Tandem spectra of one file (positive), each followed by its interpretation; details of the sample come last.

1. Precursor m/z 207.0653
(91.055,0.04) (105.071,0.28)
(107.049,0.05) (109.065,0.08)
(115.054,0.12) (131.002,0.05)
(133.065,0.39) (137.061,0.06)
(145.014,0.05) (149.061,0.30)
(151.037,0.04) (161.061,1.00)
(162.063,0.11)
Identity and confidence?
C11H11O4+; most likely C11H10O4 as [M+H]+. No structure assigned. Retention time: 2.5 min.
Peak formulas, by exact mass: 161.061: C10H9O2+ loss of CH2O2; 149.061: C9H9O2+ loss of C2H2O2; 137.061: C8H9O2+ loss of C3H2O2; 133.065: C9H9O+ loss of C2H2O3; 115.054: C9H7+ loss of C2H4O4; 109.065: C7H9O+ loss of C4H2O3; 107.049: C7H7O+; 105.071: C8H9+; 91.055: C7H7+

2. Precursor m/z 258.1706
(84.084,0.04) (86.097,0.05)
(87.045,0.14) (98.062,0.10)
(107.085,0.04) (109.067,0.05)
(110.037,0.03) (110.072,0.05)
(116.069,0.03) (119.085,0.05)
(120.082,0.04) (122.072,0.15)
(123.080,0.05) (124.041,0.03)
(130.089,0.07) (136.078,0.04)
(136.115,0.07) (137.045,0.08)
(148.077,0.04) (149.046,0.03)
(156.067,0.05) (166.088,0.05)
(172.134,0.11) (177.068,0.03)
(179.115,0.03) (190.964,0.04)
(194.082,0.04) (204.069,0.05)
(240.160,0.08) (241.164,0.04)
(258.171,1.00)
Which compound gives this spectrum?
Tentative composition C13H24NO4+. Retention time: 0.3 min.
Peak formulas, by exact mass: 258.171: precursor; 240.160: C13H22NO3+ loss of H2O; 172.134: C9H18NO2+ loss of C4H6O2; 156.067: C7H10NO3+; 136.078: C8H10NO+; 130.089: C6H12NO2+; 124.041: C6H6NO2+; 123.080: C8H11O+; 120.082: C8H10N+; 119.085: C9H11+; 109.067: C7H9O+; 107.085: C8H11+; 98.062: C5H8NO+; 87.045: C4H7O2+; 86.097: C5H12N+

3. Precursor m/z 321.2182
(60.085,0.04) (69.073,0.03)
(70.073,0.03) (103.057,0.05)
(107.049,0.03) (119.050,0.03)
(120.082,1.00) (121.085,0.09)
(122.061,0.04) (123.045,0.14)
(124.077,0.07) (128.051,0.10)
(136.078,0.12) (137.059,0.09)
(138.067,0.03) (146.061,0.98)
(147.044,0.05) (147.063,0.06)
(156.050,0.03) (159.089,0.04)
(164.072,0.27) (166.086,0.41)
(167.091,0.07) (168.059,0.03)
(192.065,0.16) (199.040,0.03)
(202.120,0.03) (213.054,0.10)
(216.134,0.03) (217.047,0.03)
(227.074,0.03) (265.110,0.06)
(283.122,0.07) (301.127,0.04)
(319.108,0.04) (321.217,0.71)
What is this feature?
Tentative composition C18H29N2O3+. Retention time: 3.2 min.
Peak formulas, by exact mass: 321.217: precursor; 192.065: C10H10NO3+; 166.086: C9H12NO2+; 164.072: C9H10NO2+; 147.044: C9H7O2+; 146.061: C9H8NO+; 137.059: C8H9O2+; 136.078: C8H10NO+; 128.051: C9H6N+; 124.077: C7H10NO+; 120.082: C8H10N+; 103.057: C8H7+
Chance of each structure for C18H28N2O3 [M+H]+: 2-(octylcarbamoylamino)-3-phenylpropanoic acid, CCCCCCCCNC(=O)NC(Cc1ccccc1)C(=O)O 0.06; NCCCCCCCCC(=O)NC(Cc1ccccc1)C(=O)O (in silico) 0.04; none of these 0.90

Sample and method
Organism or sample type: Ceratotherium simum simum
Mass spectrometer: maXis
Study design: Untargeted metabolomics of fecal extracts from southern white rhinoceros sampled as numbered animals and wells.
Run details: method: C18 RP-UHPLC, positive mode, Bruker maXis Impact; material: feces; extract: methanol
Dataset: SD Zoo - TheWilds - Maxis
MassIVE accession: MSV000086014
